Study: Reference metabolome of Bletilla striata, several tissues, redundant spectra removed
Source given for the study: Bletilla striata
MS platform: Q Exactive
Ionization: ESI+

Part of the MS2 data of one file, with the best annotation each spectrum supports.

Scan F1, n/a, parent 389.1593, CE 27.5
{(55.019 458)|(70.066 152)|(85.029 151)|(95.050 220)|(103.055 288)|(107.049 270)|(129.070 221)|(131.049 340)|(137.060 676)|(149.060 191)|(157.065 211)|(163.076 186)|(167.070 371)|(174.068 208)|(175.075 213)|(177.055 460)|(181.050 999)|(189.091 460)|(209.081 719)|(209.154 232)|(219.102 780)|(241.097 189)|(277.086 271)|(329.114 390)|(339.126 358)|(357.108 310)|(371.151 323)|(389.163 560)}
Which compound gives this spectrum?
No confident match or formula.

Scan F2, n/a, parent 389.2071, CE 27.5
{(55.019 59) = C3H3O+|(81.070 48) = C6H9+|(91.055 62) = C7H7+|(93.070 40) = C7H9+|(95.049 44) = C6H7O+|(107.050 92) = C7H7O+|(124.076 119) = C7H10NO+|(131.049 47) = C9H7O+|(136.076 999) = C8H10NO+|(137.060 84) = C8H9O2+|(152.071 257) = C8H10NO2+|(164.071 886) = C9H10NO2+|(167.070 42) = C9H11O3+|(177.055 61) = C10H9O3+|(181.050 155) = C9H9O4+|(182.081 141) = C9H12NO3+|(209.081 81) = C11H13O4+|(219.101 46) = C13H15O3+|(228.102 45) = C14H14NO2+|(255.112 47)|(287.139 145)|(305.150 49) = C16H21N2O4+|(329.112 72)|(357.106 53)}
Which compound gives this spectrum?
Ion formula C21H29N2O5+; adduct and structure open.

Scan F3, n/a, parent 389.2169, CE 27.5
{(69.034 109) = C4H5O+|(83.050 85) = C5H7O+|(83.086 74) = C6H11+|(84.879 61)|(90.080 63)|(91.055 68) = C7H7+|(95.086 89) = C7H11+|(99.081 64) = C6H11O+|(107.086 136) = C8H11+|(109.065 85) = C7H9O+|(111.081 107) = C7H11O+|(121.101 140) = C9H13+|(125.096 454) = C8H13O+|(135.081 80) = C9H11O+|(149.096 641) = C10H13O+|(149.133 74) = C11H17+|(151.112 98) = C10H15O+|(153.091 125) = C9H13O2+|(163.148 71) = C12H19+|(177.055 64) = C10H9O3+|(191.143 278) = C13H19O+|(209.154 999) = C13H21O2+|(356.424 64)|(376.309 57)}
Best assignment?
Likely formula C19H32O8 ([M+H]+, ion C19H33O8+).

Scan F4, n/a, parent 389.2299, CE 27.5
{(55.055 6) = C4H7+|(61.013 5)|(67.055 9) = C5H7+|(79.055 8) = C6H7+|(81.071 13) = C6H9+|(91.055 11) = C7H7+|(93.070 8) = C7H9+|(105.070 15) = C8H9+|(107.049 5) = C7H7O+|(117.069 5) = C9H9+|(119.086 14) = C9H11+|(131.085 10) = C10H11+|(133.101 5) = C10H13+|(145.101 7) = C11H13+|(159.117 5) = C12H15+|(237.090 5)|(247.170 5) = C16H23O2+|(353.247 5)|(374.114 8)|(389.230 999) = precursor}
Best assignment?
Likely formula C21H34O5 ([M+Na]+, ion C21H34NaO5+). Class: Fatty Acyls.
Candidates for C21H34O5 [M+Na]+, with the chance of each: CC12CCC(O)CC1CCC1C2C(O)CC2(C)C1CCC2(O)C(=O)CO: 0.41 | CCCCCC(O)C=CC1C(O)CC2OC(=CCCCC(=O)OC)CC21: 0.04 | other: 0.55

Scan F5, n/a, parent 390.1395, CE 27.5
{(79.055 47) = C6H7+|(81.058 51)|(96.081 164) = C6H10N+|(124.076 999) = C7H10NO+}
Best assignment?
Ion formula C16H24NO10+; adduct and structure open.

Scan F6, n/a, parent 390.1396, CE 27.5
{(79.055 74) = C6H7+|(81.058 43)|(81.071 95) = C6H9+|(85.029 50) = C4H5O2+|(96.081 129)|(107.050 73) = C7H7O+|(124.076 999)|(142.086 480)|(152.057 94) = C4H10NO5+}
Annotation?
Level 4: C16H24NO10+.

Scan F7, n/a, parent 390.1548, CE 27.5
{(228.102 999) = C14H14NO2+}
Which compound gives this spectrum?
Ion formula C20H24NO7+; adduct and structure open.

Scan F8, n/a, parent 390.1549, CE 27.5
{(107.050 41) = C7H7O+|(228.102 999) = C14H14NO2+}
What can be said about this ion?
Likely formula C20H23NO7 ([M+H]+, ion C20H24NO7+).
